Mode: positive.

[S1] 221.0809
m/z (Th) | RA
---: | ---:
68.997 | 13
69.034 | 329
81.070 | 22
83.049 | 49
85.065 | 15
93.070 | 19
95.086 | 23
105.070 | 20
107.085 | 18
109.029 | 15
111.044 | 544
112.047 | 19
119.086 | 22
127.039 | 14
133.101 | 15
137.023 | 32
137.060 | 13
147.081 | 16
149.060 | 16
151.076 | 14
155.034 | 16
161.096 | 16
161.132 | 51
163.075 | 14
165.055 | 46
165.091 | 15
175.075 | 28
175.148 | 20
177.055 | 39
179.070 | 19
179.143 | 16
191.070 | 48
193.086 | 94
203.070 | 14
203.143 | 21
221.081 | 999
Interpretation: Composition C12H13O4+; not identified further. RT = 401 s

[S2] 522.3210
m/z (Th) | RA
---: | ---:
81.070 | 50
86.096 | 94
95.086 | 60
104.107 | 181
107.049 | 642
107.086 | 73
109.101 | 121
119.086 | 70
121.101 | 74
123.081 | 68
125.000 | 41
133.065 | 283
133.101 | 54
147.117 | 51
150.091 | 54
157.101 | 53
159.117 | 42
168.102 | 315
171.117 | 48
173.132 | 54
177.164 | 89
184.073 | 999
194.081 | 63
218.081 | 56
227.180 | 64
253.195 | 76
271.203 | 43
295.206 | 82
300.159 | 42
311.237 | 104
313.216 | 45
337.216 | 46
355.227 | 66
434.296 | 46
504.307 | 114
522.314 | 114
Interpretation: Formula only (level 4): ion C32H44NO5+; adduct uncertain. RT = 401 s

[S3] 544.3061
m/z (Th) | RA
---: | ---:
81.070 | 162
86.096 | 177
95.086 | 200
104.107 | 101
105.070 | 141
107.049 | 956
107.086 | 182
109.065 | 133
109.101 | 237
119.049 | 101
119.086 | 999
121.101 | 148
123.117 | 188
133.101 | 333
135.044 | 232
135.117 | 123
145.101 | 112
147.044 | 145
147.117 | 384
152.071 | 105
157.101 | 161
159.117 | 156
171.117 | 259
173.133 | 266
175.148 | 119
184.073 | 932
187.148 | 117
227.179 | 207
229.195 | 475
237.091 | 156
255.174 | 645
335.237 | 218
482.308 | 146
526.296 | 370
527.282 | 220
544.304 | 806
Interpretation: Formula only (level 4): ion C34H42NO5+; adduct uncertain. RT = 403 s

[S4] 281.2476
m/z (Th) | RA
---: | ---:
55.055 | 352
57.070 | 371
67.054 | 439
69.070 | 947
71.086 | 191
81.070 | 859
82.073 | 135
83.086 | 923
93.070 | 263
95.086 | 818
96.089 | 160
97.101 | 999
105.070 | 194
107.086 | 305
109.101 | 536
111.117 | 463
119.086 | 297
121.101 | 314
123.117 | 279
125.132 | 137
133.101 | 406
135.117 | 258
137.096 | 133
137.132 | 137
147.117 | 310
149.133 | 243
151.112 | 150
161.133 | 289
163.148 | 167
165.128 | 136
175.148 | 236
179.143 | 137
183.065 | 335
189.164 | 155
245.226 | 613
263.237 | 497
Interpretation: Composition C18H33O2+; not identified further. RT = 403 s

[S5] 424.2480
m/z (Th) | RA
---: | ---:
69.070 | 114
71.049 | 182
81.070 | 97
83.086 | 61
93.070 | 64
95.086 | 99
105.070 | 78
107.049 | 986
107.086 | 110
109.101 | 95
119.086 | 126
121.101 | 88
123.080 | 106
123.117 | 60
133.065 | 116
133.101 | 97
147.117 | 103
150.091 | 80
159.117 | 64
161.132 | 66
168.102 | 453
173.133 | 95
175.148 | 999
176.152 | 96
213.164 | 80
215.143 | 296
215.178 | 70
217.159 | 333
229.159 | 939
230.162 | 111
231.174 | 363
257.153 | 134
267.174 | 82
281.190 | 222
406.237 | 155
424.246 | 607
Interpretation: Composition C26H34NO4+; not identified further. RT = 404 s

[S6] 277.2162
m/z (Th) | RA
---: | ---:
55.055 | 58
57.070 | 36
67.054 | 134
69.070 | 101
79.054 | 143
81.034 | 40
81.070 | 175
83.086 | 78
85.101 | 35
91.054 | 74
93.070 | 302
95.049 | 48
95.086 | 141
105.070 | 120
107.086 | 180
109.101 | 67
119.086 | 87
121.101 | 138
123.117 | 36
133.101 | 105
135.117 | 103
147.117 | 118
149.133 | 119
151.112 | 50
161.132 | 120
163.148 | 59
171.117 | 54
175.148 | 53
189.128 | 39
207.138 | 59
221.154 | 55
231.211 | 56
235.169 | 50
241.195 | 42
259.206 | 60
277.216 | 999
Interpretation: Composition C18H29O2+; not identified further. RT = 405 s

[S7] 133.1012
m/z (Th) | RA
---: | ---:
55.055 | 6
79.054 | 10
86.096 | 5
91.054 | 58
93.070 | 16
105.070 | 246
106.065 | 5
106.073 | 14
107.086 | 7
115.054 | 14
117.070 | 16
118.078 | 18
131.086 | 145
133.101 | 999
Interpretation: Composition C10H13+; not identified further. Possibly an in-source product of S3. RT = 405 s

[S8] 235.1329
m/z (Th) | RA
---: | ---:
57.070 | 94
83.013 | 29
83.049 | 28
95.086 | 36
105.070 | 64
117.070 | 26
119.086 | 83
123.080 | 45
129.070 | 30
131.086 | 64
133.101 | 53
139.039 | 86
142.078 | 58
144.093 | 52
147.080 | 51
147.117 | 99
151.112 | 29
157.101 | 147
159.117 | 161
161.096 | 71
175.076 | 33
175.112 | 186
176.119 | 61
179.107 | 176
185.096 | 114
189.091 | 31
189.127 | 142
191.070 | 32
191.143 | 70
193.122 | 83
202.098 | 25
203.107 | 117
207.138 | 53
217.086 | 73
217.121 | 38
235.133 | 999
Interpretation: Composition C14H19O3+; not identified further. RT = 406 s

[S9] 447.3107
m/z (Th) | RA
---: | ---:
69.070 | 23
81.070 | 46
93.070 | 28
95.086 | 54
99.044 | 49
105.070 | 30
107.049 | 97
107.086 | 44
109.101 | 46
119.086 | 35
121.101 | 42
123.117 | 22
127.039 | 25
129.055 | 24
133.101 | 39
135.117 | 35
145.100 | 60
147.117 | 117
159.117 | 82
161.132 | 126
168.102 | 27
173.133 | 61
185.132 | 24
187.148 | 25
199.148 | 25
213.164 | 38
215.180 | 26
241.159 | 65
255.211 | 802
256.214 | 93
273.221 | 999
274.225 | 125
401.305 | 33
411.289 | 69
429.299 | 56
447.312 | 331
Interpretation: Composition C27H43O5+; not identified further. RT = 407 s

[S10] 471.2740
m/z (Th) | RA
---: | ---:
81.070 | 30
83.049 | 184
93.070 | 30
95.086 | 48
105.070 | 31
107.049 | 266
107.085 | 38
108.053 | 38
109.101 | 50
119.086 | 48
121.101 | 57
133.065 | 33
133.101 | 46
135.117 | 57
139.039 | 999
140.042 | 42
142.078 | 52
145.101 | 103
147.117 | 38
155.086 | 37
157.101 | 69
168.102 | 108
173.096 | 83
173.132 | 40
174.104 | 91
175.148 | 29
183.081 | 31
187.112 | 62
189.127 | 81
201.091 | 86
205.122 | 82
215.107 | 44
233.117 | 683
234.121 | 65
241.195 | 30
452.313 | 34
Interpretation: Composition C28H39O6+; not identified further. RT = 407 s

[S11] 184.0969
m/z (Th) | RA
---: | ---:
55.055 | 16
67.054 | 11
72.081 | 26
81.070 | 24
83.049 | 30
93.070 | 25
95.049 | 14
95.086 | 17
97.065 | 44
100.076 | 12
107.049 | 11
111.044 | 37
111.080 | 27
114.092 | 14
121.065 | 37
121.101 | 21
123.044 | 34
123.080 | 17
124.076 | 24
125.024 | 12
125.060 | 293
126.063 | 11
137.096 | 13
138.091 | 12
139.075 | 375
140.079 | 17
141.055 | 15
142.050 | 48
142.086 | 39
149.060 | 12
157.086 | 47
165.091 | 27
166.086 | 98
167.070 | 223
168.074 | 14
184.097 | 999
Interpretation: Likely formula C9H13NO3 ([M+H]+, ion C9H14NO3+). RT = 407 s.
Chance of each structure for C9H13NO3 [M+H]+: 3-Aipta, CC(=O)C1=C(O)C(C(C)C)NC1=O (0.15); not listed (0.85)

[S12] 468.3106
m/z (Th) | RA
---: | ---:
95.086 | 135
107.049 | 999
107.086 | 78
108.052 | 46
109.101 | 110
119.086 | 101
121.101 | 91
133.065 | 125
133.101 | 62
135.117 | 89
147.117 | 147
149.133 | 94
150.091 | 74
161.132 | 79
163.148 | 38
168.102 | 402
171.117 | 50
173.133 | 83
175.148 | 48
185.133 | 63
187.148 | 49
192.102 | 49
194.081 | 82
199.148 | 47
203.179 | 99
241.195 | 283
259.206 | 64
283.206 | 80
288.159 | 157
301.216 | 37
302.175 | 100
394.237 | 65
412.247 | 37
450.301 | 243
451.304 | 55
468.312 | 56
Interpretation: Composition C29H42NO4+; not identified further. RT = 408 s

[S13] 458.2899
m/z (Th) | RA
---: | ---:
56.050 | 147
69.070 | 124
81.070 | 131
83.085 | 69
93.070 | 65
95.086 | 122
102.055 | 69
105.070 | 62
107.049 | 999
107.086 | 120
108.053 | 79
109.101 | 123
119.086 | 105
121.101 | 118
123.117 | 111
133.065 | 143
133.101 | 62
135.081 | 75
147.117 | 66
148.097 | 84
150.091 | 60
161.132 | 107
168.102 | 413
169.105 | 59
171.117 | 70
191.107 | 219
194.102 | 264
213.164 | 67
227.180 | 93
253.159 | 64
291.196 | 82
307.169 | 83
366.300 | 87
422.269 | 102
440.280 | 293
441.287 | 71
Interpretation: Composition C27H40NO5+; not identified further. RT = 408 s

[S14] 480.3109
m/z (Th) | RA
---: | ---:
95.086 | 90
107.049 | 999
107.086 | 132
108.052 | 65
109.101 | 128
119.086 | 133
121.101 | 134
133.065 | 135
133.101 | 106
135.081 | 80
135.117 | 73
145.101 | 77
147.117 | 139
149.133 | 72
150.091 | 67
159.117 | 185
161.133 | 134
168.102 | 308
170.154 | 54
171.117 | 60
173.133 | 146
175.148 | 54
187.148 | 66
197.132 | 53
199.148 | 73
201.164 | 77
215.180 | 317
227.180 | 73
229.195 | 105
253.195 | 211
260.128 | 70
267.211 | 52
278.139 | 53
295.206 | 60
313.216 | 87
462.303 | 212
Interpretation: Composition C30H42NO4+; not identified further. RT = 409 s

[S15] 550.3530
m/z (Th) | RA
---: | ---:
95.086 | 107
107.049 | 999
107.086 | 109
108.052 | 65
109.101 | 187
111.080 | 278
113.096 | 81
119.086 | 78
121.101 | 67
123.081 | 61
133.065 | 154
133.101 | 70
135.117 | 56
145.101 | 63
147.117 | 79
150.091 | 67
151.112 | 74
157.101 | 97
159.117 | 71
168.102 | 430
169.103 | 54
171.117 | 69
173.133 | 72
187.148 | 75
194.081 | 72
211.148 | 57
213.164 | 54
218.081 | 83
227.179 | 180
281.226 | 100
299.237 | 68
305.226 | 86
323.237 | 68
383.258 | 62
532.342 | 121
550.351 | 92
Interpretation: The ion is best explained as C34H48NO5+. RT = 411 s

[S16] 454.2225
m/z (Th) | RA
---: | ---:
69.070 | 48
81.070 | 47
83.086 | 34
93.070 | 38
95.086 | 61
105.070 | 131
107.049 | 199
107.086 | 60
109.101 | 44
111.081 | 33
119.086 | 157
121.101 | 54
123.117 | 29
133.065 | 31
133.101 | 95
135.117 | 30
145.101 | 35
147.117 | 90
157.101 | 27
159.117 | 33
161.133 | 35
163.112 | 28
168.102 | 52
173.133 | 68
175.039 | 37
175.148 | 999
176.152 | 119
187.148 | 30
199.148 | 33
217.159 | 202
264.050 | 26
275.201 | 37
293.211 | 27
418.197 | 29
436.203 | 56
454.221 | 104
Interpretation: Composition C26H32NO6+; not identified further. RT = 411 s

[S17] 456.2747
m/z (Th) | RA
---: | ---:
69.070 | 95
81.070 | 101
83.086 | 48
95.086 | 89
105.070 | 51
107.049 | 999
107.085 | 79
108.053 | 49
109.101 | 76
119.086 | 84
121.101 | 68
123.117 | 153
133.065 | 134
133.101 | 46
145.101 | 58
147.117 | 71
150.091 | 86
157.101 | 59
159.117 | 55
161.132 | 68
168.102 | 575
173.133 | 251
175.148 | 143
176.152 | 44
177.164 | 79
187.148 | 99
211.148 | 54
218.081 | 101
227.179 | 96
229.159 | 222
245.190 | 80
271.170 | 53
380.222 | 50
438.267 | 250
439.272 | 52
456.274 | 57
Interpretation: Composition C27H38NO5+; not identified further. RT = 411 s

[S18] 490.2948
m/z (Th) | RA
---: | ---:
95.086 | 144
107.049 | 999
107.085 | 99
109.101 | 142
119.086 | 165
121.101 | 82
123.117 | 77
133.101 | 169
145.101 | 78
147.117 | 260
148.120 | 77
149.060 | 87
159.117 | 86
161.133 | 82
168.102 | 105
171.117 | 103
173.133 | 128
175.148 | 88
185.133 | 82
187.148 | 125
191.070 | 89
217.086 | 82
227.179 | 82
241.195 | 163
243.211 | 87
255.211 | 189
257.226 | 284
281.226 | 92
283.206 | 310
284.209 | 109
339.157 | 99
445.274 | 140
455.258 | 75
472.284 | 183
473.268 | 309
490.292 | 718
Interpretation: Likely formula C31H39NO4 ([M+H]+, ion C31H40NO4+). RT = 411 s.
Chance of each structure for C31H39NO4 [M+H]+: Pyrrocidine B, C=CC1C=C(C)C2C3C(Oc4ccc(cc4)CC4(O)CC(C(=O)N4)C(=O)C13)C1C(C)CC(C)CC21C (0.47); not listed (0.53)

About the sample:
Organism or sample type: Alternaria
Instrument: Q Exactive
Preparation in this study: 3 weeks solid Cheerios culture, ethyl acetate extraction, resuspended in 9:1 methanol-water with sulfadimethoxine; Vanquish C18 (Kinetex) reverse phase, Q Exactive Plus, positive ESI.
Time: 3 weeks
Method: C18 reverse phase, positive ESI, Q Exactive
Extract: ethyl acetate
Material: fungal culture extract
Dataset: Chemical and Genetic Fungal Diversity
